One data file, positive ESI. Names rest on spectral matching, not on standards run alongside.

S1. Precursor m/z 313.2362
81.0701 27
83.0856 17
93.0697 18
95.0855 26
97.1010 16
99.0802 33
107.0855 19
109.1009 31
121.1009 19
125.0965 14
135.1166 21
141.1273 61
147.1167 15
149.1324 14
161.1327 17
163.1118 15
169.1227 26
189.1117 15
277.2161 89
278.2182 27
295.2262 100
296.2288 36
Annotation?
The ion is C18H33O4+. (p = 1.00). Retention time: 32 s.
Peak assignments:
81.0701 C6H9+
83.0856 C6H11+
93.0697 C7H9+
95.0855 C7H11+
97.1010 C7H13+
99.0802 C6H11O+
107.0855 C8H11+
109.1009 C8H13+
121.1009 C9H13+
125.0965 C8H13O+
135.1166 C10H15+
141.1273 C9H17O+
147.1167 C11H15+
149.1324 C11H17+
161.1327 C12H17+
163.1118 C11H15O+
169.1227 C10H17O2+
189.1117 C9H17O4+
277.2161 C18H29O2+ (loss of 2 H2O)
295.2262 C18H31O3+ (loss of H2O)

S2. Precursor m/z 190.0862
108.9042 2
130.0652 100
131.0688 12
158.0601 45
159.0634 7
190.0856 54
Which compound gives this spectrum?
Ion C11H12NO2+, likely [M+H]+ of C11H11NO2; structure open. (p = 0.98). Retention time: 35 s.
Peak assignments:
130.0652 C9H8N+ (loss of C2H4O2)
158.0601 C10H8NO+ (loss of CH4O)
190.0856 precursor

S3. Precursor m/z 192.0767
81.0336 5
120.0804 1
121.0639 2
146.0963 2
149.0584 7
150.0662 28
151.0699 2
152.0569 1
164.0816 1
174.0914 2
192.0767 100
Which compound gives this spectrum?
Ion C9H10N3O2+, likely [M+H]+ of C9H9N3O2; structure open. (p = 0.88). Retention time: 39 s.
Candidates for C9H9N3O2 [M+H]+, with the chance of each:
CC(=O)Cc1cnc2cc[nH]c(=O)n12 (in silico): 14%
N-(2-oxo-1,3-dihydrobenzimidazol-5-yl)acetamide, CC(=O)Nc1ccc2[nH]c(=O)[nH]c2c1: 3%
something else: 83%
Peak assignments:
81.0336 C5H5O+
121.0639 C8H9O+ (loss of CHN3O)
149.0584 C7H7N3O+•
150.0662 C7H8N3O+ (loss of C2H2O)
192.0767 precursor

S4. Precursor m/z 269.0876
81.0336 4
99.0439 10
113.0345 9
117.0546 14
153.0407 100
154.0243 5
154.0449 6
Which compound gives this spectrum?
Ion C10H13N4O5+, likely [M+H]+ of C10H12N4O5; structure open. Class: Purine nucleosides. (p = 0.97). Retention time: 42 s.
Candidates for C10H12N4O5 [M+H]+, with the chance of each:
O=c1[nH]c(=O)c2ncn(C3CC(O)C(CO)O3)c2[nH]1: 6%
xanthosine, O=c1nc(O)c2c(ncn2C2CC(O)C(CO)O2)[nH]1: 4%
something else: 90%
Peak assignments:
81.0336 C5H5O+
99.0439 C5H7O2+
113.0345 C4H5N2O2+
117.0546 C5H9O3+
153.0407 C5H5N4O2+
154.0243 C5H4N3O3+

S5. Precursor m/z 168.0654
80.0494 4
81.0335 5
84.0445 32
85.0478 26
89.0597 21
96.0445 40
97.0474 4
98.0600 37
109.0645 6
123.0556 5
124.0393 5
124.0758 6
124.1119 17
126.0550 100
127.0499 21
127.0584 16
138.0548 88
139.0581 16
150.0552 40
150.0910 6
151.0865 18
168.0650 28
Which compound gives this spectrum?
The ion is C8H10NO3+. Possibly formed in the source. (p = 1.00). Retention time: 61 s.
Peak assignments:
80.0494 C5H6N+ (loss of C3H4O3)
81.0335 C5H5O+ (loss of C3H5NO2)
84.0445 C4H6NO+ (loss of C4H4O2)
96.0445 C5H6NO+ (loss of C3H4O2)
98.0600 C5H8NO+ (loss of C3H2O2)
109.0645 C7H9O+ (loss of CHNO2)
124.0393 C6H6NO2+ (loss of C2H4O)
124.0758 C7H10NO+ (loss of CO2)
126.0550 C6H8NO2+ (loss of C2H2O)
138.0548 C7H8NO2+ (loss of CH2O)
150.0552 C8H8NO2+ (loss of H2O)
168.0650 precursor

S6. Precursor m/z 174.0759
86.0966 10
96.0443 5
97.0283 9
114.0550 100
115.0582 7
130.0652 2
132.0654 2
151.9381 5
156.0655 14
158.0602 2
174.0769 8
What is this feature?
Ion C7H12NO4+, likely [M+H]+ of C7H11NO4; structure open. (p = 0.71). Retention time: 65 s.
Peak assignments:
86.0966 C5H12N+ (loss of C2O4)
96.0443 C5H6NO+ (loss of C2H6O3)
97.0283 C5H5O2+ (loss of C2H7NO2)
114.0550 C5H8NO2+ (loss of C2H4O2)
156.0655 C7H10NO3+ (loss of H2O)
174.0769 precursor

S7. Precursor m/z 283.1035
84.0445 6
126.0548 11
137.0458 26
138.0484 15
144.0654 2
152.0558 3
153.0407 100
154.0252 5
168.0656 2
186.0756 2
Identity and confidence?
Ion C11H15N4O5+, likely [M+H]+ of C11H14N4O5; structure open. (p = 0.71). Retention time: 67 s.
Peak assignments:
84.0445 C4H6NO+
126.0548 C6H8NO2+
137.0458 C5H5N4O+
153.0407 C5H5N4O2+
154.0252 C5H4N3O3+

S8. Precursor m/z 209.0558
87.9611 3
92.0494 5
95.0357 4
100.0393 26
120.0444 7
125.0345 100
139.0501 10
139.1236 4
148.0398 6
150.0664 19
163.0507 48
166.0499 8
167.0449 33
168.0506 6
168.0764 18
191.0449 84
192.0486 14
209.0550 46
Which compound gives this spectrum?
The ion is C9H9N2O4+. (p = 0.99). Retention time: 75 s.
Peak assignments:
92.0494 C6H6N+
100.0393 C4H6NO2+
120.0444 C7H6NO+ (loss of C2H3NO3)
125.0345 C5H5N2O2+ (loss of C4H4O2)
139.0501 C6H7N2O2+ (loss of C3H2O2)
148.0398 C8H6NO2+ (loss of CH3NO2)
163.0507 C8H7N2O2+ (loss of CH2O2)
166.0499 C8H8NO3+ (loss of HNCO)
167.0449 C7H7N2O3+ (loss of C2H2O)
191.0449 C9H7N2O3+ (loss of H2O)
209.0550 precursor

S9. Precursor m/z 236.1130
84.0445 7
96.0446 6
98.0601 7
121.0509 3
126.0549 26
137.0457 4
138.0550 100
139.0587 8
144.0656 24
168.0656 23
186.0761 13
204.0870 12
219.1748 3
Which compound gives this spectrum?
Neutral formula C9H17NO6 ([M+H]+); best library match Methyl 2-acetamido-2-deoxy-beta-D-glucopyranoside, SMILES COC1OC(CO)C(O)C(O)C1NC(C)=O. Stereochemistry is not determined. (Organic oxygen compounds / Organooxygen compounds). Retention time: 127 s.
Peak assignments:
84.0445 C4H6NO+
96.0446 C5H6NO+
126.0549 C6H8NO2+
138.0550 C7H8NO2+ (loss of C2H10O4)
144.0656 C6H10NO3+ (loss of C3H8O3)
168.0656 C8H10NO3+ (loss of CH8O3)
186.0761 C8H12NO4+ (loss of CH6O2)
204.0870 C8H14NO5+ HexNAc oxonium

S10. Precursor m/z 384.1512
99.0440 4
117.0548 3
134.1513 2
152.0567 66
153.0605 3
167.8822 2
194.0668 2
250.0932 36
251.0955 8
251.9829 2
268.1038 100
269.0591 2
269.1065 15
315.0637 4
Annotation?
Ion C15H22N5O7+, likely [M+H]+ of C15H21N5O7; structure open. Class: Purine nucleosides. (p = 0.95). Retention time: 206 s.
Peak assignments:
99.0440 C5H7O2+
152.0567 C5H6N5O+
250.0932 C10H12N5O3+
268.1038 C10H14N5O4+

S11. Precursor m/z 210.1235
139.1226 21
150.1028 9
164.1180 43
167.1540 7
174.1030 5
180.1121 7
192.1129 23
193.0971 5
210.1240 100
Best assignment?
The ion is C10H16N3O2+. (p = 0.96). Retention time: 213 s.
Peak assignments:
139.1226 C8H15N2+ (loss of C2HNO2)
150.1028 C8H12N3+ (loss of C2H4O2)
164.1180 C9H14N3+ (loss of CH2O2)
174.1030 C10H12N3+ (loss of 2 H2O)
192.1129 C10H14N3O+ (loss of H2O)
193.0971 C10H13N2O2+ (loss of NH3)
210.1240 precursor

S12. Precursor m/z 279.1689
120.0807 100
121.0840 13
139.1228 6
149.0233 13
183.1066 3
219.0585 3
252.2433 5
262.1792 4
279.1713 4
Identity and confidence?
Ion C15H23N2O3+, likely [M+H]+ of C15H22N2O3; structure open. Class: Carboxylic acids and derivatives. (p = 0.96). Retention time: 215 s.
Peak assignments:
120.0807 C8H10N+
139.1228 C8H15N2+
149.0233 C8H5O3+
279.1713 precursor

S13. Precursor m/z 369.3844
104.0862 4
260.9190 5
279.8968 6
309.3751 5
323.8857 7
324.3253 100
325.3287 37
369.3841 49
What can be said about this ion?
Ion C23H49N2O+, likely [M+H]+ of C23H48N2O; structure open. (p = 0.95). Retention time: 216 s.
Candidates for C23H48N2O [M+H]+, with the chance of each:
Stearamidopropyl dimethylamine, CCCCCCCCCCCCCCCCCC(=O)NCCCN(C)C: 46%
N-[3-(dimethylamino)propyl]-16-methylheptadecanamide, CC(C)CCCCCCCCCCCCCCC(=O)NCCCN(C)C: 15%
N-[1-(dimethylamino)propan-2-yl]octadecanamide, CCCCCCCCCCCCCCCCCC(=O)NC(C)CN(C)C: 5%
N-[3-(ethylamino)propyl]octadecanamide, CCCCCCCCCCCCCCCCCC(=O)NCCCNCC: 3%
something else: 31%
Peak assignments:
324.3253 C21H42NO+ (loss of C2H7N)
369.3841 precursor

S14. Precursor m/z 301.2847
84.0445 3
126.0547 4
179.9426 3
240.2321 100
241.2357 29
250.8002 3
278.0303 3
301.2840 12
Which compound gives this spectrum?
The ion is C17H37N2O2+. (p = 1.00). Retention time: 254 s.
Candidates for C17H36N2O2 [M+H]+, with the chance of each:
lauramidopropyl dimethylamine oxide, CCCCCCCCCCCC(=O)NCCC[N+](C)(C)[O-]: 24%
something else: 76%
Peak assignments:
240.2321 C15H30NO+ (loss of C2H7NO)
301.2840 precursor

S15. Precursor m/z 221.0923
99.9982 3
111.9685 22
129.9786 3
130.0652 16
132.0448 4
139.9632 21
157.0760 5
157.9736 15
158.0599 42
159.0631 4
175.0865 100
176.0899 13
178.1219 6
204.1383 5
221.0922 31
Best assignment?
Ion C11H13N2O3+, likely [M+H]+ of C11H12N2O3; structure open. (p = 0.93). Retention time: 263 s.
Candidates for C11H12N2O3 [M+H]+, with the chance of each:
Oxindolylalanine, NC(CC1C(=O)Nc2ccccc21)C(=O)O: 47%
something else: 53%
Peak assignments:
130.0652 C9H8N+ (loss of C2H5NO3)
132.0448 C8H6NO+ (loss of C3H7NO2)
157.0760 C10H9N2+ (loss of CH2O2 + H2O)
158.0599 C10H8NO+ (loss of CH5NO2)
175.0865 C10H11N2O+ (loss of CH2O2)
221.0922 precursor

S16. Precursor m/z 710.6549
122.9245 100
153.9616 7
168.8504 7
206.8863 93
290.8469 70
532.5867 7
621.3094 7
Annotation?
Unknown. Retention time: 281 s.

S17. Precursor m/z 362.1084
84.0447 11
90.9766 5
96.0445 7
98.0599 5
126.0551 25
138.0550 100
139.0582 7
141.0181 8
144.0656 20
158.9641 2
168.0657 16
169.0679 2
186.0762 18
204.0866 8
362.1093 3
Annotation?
The ion is C14H20NO10+. Class: Organooxygen compounds. (p = 1.00). Retention time: 285 s.
Peak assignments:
84.0447 C4H6NO+
96.0445 C5H6NO+
98.0599 C5H8NO+
126.0551 C6H8NO2+
138.0550 C7H8NO2+
141.0181 C6H5O4+
144.0656 C6H10NO3+
168.0657 C8H10NO3+
186.0762 C8H12NO4+
204.0866 C8H14NO5+
362.1093 precursor

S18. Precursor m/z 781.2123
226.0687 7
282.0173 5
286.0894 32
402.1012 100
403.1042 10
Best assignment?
The ion is C28H42N2NaO22+. Class: Organooxygen compounds. (p = 0.97). Retention time: 289 s.
Peak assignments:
226.0687 C8H13NNaO5+
286.0894 C10H17NNaO7+
402.1012 C14H21NNaO11+

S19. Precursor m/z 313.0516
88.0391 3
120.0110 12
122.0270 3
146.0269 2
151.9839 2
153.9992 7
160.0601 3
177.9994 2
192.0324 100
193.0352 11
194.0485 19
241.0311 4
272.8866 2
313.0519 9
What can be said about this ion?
Ion C9H17N2O6S2+, likely [M+H]+ of C9H16N2O6S2; structure open. Class: Carboxylic acids and derivatives. (p = 0.84). Retention time: 320 s.
Candidates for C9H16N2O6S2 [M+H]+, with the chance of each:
CC(O)C(=O)NC(CSSCC(N)C(=O)O)C(=O)O (in silico): 17%
CC(NC(CSSCC(N)C(=O)O)C(=O)O)C(=O)O: 4%
something else: 79%
Peak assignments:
120.0110 C3H6NO2S+
153.9992 C3H8NO2S2+
192.0324 C6H10NO4S+
194.0485 C6H12NO4S+
313.0519 precursor

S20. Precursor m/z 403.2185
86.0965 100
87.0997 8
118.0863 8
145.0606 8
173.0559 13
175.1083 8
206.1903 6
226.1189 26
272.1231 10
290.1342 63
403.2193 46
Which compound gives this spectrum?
Ion C17H31N4O7+, likely [M+H]+ of C17H30N4O7; structure open. Class: Polypeptides. (p = 1.00). Retention time: 321 s.
Candidates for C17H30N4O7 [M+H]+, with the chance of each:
CCC(C)C(N)C(=O)NC(CC(=O)O)C(=O)NCC(=O)NC(C(=O)O)C(C)C (in silico): 7%
CC(C)CC(N)C(=O)NC(CC(=O)O)C(=O)NCC(=O)NC(C(=O)O)C(C)C (in silico): 6%
something else: 87%
Peak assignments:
86.0965 C5H12N+
118.0863 C5H12NO2+
145.0606 C5H9N2O3+
173.0559 C6H9N2O4+
175.1083 C7H15N2O3+
206.1903 C14H24N+
226.1189 C10H16N3O3+
290.1342 C11H20N3O6+
403.2193 precursor

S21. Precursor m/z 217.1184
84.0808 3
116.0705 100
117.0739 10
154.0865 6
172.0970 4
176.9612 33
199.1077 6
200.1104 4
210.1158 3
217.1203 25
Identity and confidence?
Ion C9H17N2O4+, likely [M+H]+ of C9H16N2O4; structure open. Class: Carboxylic acids and derivatives. (p = 0.94). Retention time: 322 s.
Candidates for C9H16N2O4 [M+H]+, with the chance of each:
H-thr-pro-oh, CC(O)C(N)C(=O)N1CCCC1C(=O)O: 50%
something else: 50%
Peak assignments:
116.0705 C5H10NO2+
154.0865 C8H12NO2+ (loss of CH5NO2)
199.1077 C9H15N2O3+ (loss of H2O)
217.1203 precursor

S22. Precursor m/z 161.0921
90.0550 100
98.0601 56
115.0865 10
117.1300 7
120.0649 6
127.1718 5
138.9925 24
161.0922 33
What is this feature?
Ion C6H13N2O3+, likely [M+H]+ of C6H12N2O3; structure open. Class: Carboxylic acids and derivatives. (p = 0.96). Retention time: 326 s.
Candidates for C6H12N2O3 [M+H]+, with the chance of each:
beta-Ala-Ala, CC(NC(=O)CCN)C(=O)O: 12%
alanyl-L-alanine, CC(N)C(=O)NC(C)C(=O)O: 9%
something else: 79%
Peak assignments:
90.0550 C3H8NO2+ (loss of C3H5NO)
98.0601 C5H8NO+ (loss of CH5NO2)
115.0865 C5H11N2O+ (loss of CH2O2)
120.0649 C4H10NO3+ (loss of C2H3N)
161.0922 precursor

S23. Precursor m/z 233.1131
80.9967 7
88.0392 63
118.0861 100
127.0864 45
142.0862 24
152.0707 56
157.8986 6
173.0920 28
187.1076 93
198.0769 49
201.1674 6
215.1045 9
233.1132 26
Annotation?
Ion C9H17N2O5+, likely [M+H]+ of C9H16N2O5; structure open. Class: Carboxylic acids and derivatives. (p = 0.93). Retention time: 328 s.
Candidates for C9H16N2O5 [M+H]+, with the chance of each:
Aspartyl-Valine, CC(C)C(NC(=O)C(N)CC(=O)O)C(=O)O: 18%
something else: 82%
Peak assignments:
80.9967 C4HO2+
88.0392 C3H6NO2+
118.0861 C5H12NO2+
127.0864 C6H11N2O+
142.0862 C7H12NO2+ (loss of C2H5NO3)
152.0707 C8H10NO2+ (loss of CH7NO3)
173.0920 C7H13N2O3+ (loss of C2H4O2)
187.1076 C8H15N2O3+ (loss of CH2O2)
198.0769 C9H12NO4+ (loss of H2O + NH3)
233.1132 precursor

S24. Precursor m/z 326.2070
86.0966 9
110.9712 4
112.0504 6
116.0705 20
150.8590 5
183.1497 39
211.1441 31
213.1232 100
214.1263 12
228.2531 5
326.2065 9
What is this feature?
Ion C16H28N3O4+, likely [M+H]+ of C16H27N3O4; structure open. Class: Polypeptides. (p = 0.98). Retention time: 329 s.
Candidates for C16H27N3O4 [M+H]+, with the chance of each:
Ile-Pro-Pro, CCC(C)C(N)C(=O)N1CCCC1C(=O)N1CCCC1C(=O)O: 47%
Leu-Pro-Pro, CC(C)CC(N)C(=O)N1CCCC1C(=O)N1CCCC1C(=O)O: 32%
something else: 21%
Peak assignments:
86.0966 C5H12N+
112.0504 C4H6N3O+
116.0705 C5H10NO2+
183.1497 C10H19N2O+
211.1441 C11H19N2O2+
213.1232 C10H17N2O3+
326.2065 precursor

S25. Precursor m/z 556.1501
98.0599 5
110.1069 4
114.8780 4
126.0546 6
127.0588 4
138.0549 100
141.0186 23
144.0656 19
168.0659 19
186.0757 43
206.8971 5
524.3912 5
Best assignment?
The ion is C20H30NO17+. Class: Organooxygen compounds. (p = 0.97). Retention time: 330 s.
Peak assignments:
98.0599 C5H8NO+
126.0546 C6H8NO2+
138.0549 C7H8NO2+
141.0186 C6H5O4+
144.0656 C6H10NO3+
168.0659 C8H10NO3+
186.0757 C8H12NO4+

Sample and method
Organism or sample type: Homo sapiens
Acquired on: Q Exactive
This injection: clinical group: cystic fibrosis; method: HILIC positive DDA Q Exactive; extract: methanol, then water/methanol 4:1; aspergillus reads: absent; treatment: tobramycin; material: sputum
Title: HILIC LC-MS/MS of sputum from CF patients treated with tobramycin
Tags: Cystic fibrosis, HILIC, Sputum
